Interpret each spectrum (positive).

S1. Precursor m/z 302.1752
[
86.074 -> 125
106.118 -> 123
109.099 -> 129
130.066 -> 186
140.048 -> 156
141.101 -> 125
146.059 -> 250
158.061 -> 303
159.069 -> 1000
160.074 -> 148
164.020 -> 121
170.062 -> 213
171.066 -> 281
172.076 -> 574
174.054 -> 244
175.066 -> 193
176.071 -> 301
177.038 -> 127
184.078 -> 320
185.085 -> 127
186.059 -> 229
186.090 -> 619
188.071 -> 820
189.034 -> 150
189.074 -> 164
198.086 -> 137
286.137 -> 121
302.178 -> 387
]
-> Fragment formulas: 188.071 C11H10NO2+, 186.090 C12H12NO+, 176.071 C10H10NO2+, 172.076 C11H10NO+, 158.061 C10H8NO+, 146.059 C9H8NO+. Likely formula C18H23NO3 ([M+H]+, ion C18H24NO3+). Class: Quinolines and derivatives. Eluted at 5.1 min.

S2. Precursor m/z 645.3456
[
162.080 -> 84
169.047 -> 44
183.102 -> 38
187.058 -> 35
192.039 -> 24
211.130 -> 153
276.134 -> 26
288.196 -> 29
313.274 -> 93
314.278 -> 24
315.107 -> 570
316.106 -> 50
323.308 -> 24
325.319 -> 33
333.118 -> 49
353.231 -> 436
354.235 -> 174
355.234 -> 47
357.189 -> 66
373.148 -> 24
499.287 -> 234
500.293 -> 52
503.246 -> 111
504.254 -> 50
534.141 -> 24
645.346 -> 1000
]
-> Likely formula C30H54O13 ([M+Na]+, ion C30H54NaO13+). Eluted at 6.3 min.
Chance of each structure for C30H54O13 [M+Na]+: CCCCCCCC(CC(=O)OC(CCCCC)CC(=O)O)OC1OC(C)C(O)C(O)C1OC1OC(C)C(O)C(O)C1O, p=0.33 | CCCCCCC(CC(=O)O)OC(=O)CC(CCCCCC)OC1OC(C)C(O)C(O)C1OC1OC(C)C(O)C(O)C1O, p=0.03 | not listed, p=0.64

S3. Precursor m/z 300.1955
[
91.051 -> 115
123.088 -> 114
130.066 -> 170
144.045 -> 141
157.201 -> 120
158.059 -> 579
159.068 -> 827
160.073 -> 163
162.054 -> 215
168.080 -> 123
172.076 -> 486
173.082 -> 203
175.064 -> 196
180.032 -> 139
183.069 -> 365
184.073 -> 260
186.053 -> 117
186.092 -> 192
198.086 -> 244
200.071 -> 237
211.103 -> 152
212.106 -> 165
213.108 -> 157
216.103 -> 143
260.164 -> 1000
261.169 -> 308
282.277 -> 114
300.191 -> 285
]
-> Fragments: 260.164 C16H22NO2+, 172.076 C11H10NO+, 158.059 C10H8NO+. Likely formula C19H25NO2 ([M+H]+, ion C19H26NO2+). Class: Quinolines and derivatives. Eluted at 6.3 min.
Chance of each structure for C19H25NO2 [M+H]+: 1-hydroxy-3-methyl-2-[(E)-non-2-enyl]quinolin-4-one, CCCCCCC=CCc1c(C)c(=O)c2ccccc2n1O, p=0.30 | CCCCCCCCC=Cc1cc(=O)c2ccccc2n1O (in silico), p=0.04 | C=CCOn1c(CCCCCCC)cc(=O)c2ccccc21 (in silico), p=0.03 | not listed, p=0.63

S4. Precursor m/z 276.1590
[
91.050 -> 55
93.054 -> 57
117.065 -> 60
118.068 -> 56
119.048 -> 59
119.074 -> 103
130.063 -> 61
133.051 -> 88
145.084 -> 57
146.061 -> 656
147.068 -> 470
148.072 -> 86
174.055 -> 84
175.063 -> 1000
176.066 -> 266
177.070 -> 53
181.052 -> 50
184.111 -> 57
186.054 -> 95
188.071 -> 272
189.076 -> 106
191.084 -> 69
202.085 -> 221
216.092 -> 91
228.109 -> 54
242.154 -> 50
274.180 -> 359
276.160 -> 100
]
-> Likely formula C16H21NO3 ([M+H]+, ion C16H22NO3+). Class: Quinolines and derivatives. Eluted at 6.8 min.
Chance of each structure for C16H21NO3 [M+H]+: 3-hydroxy-2-(7-hydroxyheptyl)-1H-quinolin-4-one, OCCCCCCCc1nc2ccccc2c(O)c1O (in silico), p=0.08 | CCCC(O)CCCc1nc2ccccc2c(O)c1O (in silico), p=0.06 | not listed, p=0.86

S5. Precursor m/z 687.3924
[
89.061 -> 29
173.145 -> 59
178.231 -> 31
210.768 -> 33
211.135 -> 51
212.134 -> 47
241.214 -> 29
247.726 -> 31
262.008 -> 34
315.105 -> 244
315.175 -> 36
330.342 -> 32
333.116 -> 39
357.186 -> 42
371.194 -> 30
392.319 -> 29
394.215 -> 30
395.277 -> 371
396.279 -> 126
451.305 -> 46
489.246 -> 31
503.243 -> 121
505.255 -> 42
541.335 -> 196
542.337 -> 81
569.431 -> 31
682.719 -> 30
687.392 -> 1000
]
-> Assigned ions: 503.243 C22H40NaO11+, 371.194 C15H31O10+, 315.175 C23H23O+, 241.214 C15H29O2+. Ion formula C33H60NaO13+; adduct and structure open. Eluted at 7.2 min.

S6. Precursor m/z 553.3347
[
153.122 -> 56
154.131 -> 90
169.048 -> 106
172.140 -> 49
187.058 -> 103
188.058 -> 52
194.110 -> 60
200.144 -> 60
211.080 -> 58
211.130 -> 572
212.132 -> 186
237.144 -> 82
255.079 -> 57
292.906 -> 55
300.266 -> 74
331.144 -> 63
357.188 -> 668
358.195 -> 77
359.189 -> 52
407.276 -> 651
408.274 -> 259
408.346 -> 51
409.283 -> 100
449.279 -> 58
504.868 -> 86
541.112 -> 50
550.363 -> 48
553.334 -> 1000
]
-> Fragment formulas: 211.130 C10H20NaO3+, 187.058 C6H12NaO5+. Likely formula C28H50O9 ([M+Na]+, ion C28H50NaO9+). Class: Fatty Acyls. Eluted at 7.8 min.
Chance of each structure for C28H50O9 [M+Na]+: CCCCCCC=CCC(CC(=O)OC(CCCCCCC)CC(=O)O)OC1OC(C)C(O)C(O)C1O, p=0.12 | CCCCCCCC=CC(CC(=O)O)OC(=O)CC(CCCCCCC)OC1OC(C)C(O)C(O)C1O (in silico), p=0.11 | not listed, p=0.77

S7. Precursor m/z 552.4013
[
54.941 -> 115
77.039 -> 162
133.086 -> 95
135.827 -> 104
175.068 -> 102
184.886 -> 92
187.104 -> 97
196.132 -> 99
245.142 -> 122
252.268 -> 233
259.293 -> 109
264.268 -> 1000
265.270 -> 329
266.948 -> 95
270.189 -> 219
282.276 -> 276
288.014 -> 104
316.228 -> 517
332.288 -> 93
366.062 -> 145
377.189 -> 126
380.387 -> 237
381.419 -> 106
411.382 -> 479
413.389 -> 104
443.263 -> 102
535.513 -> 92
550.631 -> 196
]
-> Lipid: LPE 23:0 (C28H58NO7P, [M+H]+). Eluted at 9.3 min.

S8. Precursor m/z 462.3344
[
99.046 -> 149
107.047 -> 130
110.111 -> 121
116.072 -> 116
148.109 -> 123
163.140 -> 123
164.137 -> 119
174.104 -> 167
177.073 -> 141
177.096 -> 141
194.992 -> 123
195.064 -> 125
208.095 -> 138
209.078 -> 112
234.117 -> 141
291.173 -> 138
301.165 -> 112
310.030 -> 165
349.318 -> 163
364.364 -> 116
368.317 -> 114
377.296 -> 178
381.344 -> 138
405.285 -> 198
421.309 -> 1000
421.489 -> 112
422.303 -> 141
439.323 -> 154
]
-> Unassigned. Eluted at 9.7 min.

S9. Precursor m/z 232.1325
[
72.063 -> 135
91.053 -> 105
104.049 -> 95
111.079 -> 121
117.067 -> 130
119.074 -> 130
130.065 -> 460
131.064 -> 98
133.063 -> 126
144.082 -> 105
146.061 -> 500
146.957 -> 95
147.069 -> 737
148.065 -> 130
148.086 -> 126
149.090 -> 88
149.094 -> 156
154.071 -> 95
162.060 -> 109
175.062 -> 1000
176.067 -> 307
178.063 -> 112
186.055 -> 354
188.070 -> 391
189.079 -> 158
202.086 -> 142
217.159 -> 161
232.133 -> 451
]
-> Likely formula C14H17NO2 ([M+H]+, ion C14H18NO2+). Class: Quinolines and derivatives. Eluted at 9.7 min.
Chance of each structure for C14H17NO2 [M+H]+: 3-hydroxy-2-pentyl-1H-quinolin-4-one, CCCCCc1nc2ccccc2c(O)c1O (in silico), p=0.11 | not listed, p=0.89

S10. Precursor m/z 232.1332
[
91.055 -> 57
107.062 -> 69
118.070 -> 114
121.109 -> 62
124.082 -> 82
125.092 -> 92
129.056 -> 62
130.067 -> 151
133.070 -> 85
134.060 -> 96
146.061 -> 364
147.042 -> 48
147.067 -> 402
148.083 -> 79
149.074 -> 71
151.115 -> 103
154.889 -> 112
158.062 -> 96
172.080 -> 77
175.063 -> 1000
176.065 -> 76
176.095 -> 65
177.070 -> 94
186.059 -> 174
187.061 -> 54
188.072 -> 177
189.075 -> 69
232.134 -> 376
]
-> Assigned ions: 188.072 C11H10NO2+, 146.061 C9H8NO+, 134.060 C8H8NO+, 91.055 C7H7+. Likely formula C14H17NO2 ([M+H]+, ion C14H18NO2+). Class: Quinolines and derivatives. Eluted at 10.2 min.
Chance of each structure for C14H17NO2 [M+H]+: 3-hydroxy-2-pentyl-1H-quinolin-4-one, CCCCCc1nc2ccccc2c(O)c1O (in silico), p=0.11 | 4-hydroxy-3-pentyl-1H-quinolin-2-one, CCCCCc1c(O)c2ccccc2[nH]c1=O, p=0.04 | not listed, p=0.85

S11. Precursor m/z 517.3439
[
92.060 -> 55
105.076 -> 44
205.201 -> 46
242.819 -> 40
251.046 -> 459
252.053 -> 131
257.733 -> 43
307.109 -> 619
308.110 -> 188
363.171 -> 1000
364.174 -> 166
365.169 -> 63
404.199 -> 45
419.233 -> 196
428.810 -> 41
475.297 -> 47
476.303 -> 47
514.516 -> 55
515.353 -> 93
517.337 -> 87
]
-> Likely formula C31H49O4P ([M+H]+, ion C31H50O4P+). Class: Organic phosphoric acids and derivatives. Eluted at 10.4 min.
Chance of each structure for C31H49O4P [M+H]+: CC(C)OP(=O)(Oc1ccc(C(C)(C)C)cc1C(C)(C)C)Oc1ccc(C(C)(C)C)cc1C(C)(C)C (in silico), p=0.14 | CCCOP(=O)(Oc1ccc(C(C)(C)C)cc1C(C)(C)C)Oc1ccc(C(C)(C)C)cc1C(C)(C)C (in silico), p=0.06 | not listed, p=0.80

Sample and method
Species named by the depositors: Homo sapiens
Instrument: maXis
Preparation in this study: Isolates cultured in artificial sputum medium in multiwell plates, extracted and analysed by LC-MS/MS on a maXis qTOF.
Material: culture
Medium: artificial sputum medium
Study: CF Strains ASM Media
Tags: Cystic Fibrosis, isolates, pathogen
